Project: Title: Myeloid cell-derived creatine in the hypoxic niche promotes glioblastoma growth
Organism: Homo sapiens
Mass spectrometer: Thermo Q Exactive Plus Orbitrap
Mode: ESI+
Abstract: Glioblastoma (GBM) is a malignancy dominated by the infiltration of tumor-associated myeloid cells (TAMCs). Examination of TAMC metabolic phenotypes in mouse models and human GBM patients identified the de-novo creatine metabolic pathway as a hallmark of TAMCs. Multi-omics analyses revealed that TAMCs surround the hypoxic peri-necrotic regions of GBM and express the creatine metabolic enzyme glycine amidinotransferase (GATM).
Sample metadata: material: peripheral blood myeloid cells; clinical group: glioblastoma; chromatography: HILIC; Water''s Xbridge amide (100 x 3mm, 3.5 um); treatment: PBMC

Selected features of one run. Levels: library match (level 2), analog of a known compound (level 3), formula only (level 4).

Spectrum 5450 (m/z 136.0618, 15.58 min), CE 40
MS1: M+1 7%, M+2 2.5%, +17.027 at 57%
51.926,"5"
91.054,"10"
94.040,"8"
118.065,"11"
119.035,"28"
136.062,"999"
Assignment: Ion formula C5H6N5+; adduct and structure open. Possibly formed in the source. Estimated probability 1.00.
Annotated peaks: 94.040 C4H4N3+ (CH2N2 lost) | 119.035 C5H3N4+ (NH3 lost) | 136.062 precursor

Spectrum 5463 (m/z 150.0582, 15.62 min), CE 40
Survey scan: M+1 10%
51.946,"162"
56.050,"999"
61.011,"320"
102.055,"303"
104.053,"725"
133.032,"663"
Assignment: Methionine, C5H11NO2S, [M+H]+, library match (level 2). SMILES CSCCC(N)C(=O)O.
Annotated peaks: 56.050 C3H6N+ (C2H6O2S lost) | 61.011 C2H5S+ (C3H7NO2 lost) | 102.055 C4H8NO2+ (CH4S lost) | 104.053 C4H10NS+ (CH2O2 lost) | 133.032 C5H9O2S+ (NH3 lost)

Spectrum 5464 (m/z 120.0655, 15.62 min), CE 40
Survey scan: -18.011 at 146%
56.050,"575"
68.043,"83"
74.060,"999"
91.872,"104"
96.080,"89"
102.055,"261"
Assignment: Likely formula C4H9NO3 ([M+H]+, ion C4H10NO3+). Estimated probability 0.99.
Ranked candidates for C4H9NO3 [M+H]+: threonine, CC(O)C(N)C(=O)O (16%) | something else (84%)
Annotated peaks: 56.050 C3H6N+ (CH2O2 + H2O lost) | 74.060 C3H8NO+ (CH2O2 lost) | 102.055 C4H8NO2+ (H2O lost)

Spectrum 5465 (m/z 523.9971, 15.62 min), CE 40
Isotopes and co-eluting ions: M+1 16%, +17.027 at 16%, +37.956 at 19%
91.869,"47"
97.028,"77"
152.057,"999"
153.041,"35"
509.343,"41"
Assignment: Ion formula C10H17N5O14P3+; adduct and structure open. Estimated probability 1.00.
Ranked candidates for C10H16N5O14P3 [M+H]+: Guanosine triphosphate, Nc1nc2c(ncn2C2OC(COP(=O)(O)OP(=O)(O)OP(=O)(O)O)C(O)C2O)c(=O)[nH]1 (16%) | N=c1nc(O)c2ncn(C3OC(COP(=O)(O)OP(=O)(O)O)C(OP(=O)(O)O)C3O)c2[nH]1 (7%) | something else (77%)
Annotated peaks: 97.028 C5H5O2+ | 152.057 C5H6N5O+

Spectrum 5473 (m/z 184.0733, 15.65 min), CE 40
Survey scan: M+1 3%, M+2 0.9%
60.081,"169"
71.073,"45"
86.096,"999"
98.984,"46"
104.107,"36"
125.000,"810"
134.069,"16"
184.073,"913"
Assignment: Ion formula C5H15NO4P+; adduct and structure open. Estimated probability 1.00.
Annotated peaks: 60.081 C3H10N+ (C2H5O4P lost) | 86.096 C5H12N+ (H3PO4 lost) | 98.984 H4O4P+ (C5H11N lost) | 125.000 C2H6O4P+ (C3H9N lost) | 184.073 precursor

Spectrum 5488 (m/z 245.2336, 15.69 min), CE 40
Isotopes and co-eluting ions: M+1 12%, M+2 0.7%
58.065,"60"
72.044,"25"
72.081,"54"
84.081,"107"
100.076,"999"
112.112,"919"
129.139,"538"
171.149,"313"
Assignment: Neutral formula C12H28N4O ([M+H]+); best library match N1-acetylspermine, SMILES CC(=O)NCCCNCCCCNCCCN.
Annotated peaks: 58.065 C3H8N+ (C9H21N3O lost) | 72.044 C3H6NO+ (C9H23N3 lost) | 84.081 C5H10N+ (C7H19N3O lost) | 100.076 C5H10NO+ from *CCCNC(C)=O | 112.112 C7H14N+ (C5H15N3O lost) | 129.139 C7H17N2+ from *CCCCNCCCN | 171.149 C9H19N2O+ from *CCCCNCCCNC(C)=O

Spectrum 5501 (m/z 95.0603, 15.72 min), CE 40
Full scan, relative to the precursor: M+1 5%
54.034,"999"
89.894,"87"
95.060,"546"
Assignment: Ion formula C5H7N2+; adduct and structure open. Another ion of the same compound would help confirm this. Estimated probability 0.95.
Annotated peaks: 54.034 C3H4N+ (C2H3N lost) | 95.060 precursor

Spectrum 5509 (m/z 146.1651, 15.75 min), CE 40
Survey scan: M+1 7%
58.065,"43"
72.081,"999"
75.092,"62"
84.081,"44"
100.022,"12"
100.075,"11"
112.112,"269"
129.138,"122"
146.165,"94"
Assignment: [M+H]+ of spermidine (C7H19N3); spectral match. NCCCCNCCCN.
Annotated peaks: 58.065 C3H8N+ (C4H12N2 lost) | 72.081 C4H10N+ from *CCCCN | 75.092 C3H11N2+ (C4H9N lost) | 129.138 C7H17N2+ (NH3 lost) | 146.165 precursor

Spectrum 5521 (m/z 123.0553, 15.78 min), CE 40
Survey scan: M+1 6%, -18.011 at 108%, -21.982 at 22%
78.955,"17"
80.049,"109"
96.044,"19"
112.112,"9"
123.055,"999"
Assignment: Likely formula C6H6N2O ([M+H]+, ion C6H7N2O+). Estimated probability 0.96.
Ranked candidates for C6H6N2O [M+H]+: Nicotinamide, NC(=O)c1cccnc1 (48%) | Isonicotinamide, NC(=O)c1ccncc1 (28%) | something else (24%)
Annotated peaks: 80.049 C5H6N+ (HNCO lost) | 96.044 C5H6NO+ (HCN lost) | 123.055 precursor

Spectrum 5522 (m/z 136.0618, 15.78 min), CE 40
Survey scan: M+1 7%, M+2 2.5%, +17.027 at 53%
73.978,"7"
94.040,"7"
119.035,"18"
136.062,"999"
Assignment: Ion formula C5H6N5+; adduct and structure open. Estimated probability 1.00.
Annotated peaks: 94.040 C4H4N3+ (CH2N2 lost) | 119.035 C5H3N4+ (NH3 lost) | 136.062 precursor

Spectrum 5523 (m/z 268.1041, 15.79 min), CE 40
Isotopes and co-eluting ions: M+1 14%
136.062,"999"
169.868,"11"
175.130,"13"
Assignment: Ion formula C10H14N5O4+; adduct and structure open. Estimated probability 0.94.
Ranked candidates for C10H13N5O4 [M+H]+: 2-(hydroxymethyl)-5-(2-imino-1H-purin-9-yl)oxolane-3,4-diol, N=c1nc2c(c[nH]1)ncn2C1OC(CO)C(O)C1O (14%) | Adenosine, Nc1ncnc2c1ncn2C1OC(CO)C(O)C1O (9%) | 2-(6-aminopurin-9-yl)oxane-3,4,5-triol, Nc1ncnc2c1ncn2C1OCC(O)C(O)C1O (5%) | Nc1nncc2c1ncn2C1OC(CO)C(O)C1O (4%) | something else (68%)
Annotated peaks: 136.062 C5H6N5+ (C5H8O4 lost)

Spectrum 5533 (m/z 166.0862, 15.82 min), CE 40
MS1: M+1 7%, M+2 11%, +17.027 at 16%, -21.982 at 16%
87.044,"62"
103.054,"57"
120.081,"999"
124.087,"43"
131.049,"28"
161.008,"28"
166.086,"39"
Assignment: Best structure, with high confidence: Phenylalanine, NC(Cc1ccccc1)C(=O)O (C9H11NO2, [M+H]+). Estimated probability 0.93.
Ranked candidates for C9H11NO2 [M+H]+: Phenylalanine, NC(Cc1ccccc1)C(=O)O (93%) | something else (7%)
Annotated peaks: 87.044 C4H7O2+ (C5H5N lost) | 103.054 C8H7+ (CH5NO2 lost) | 120.081 C8H10N+ phenylalanine immonium | 166.086 precursor
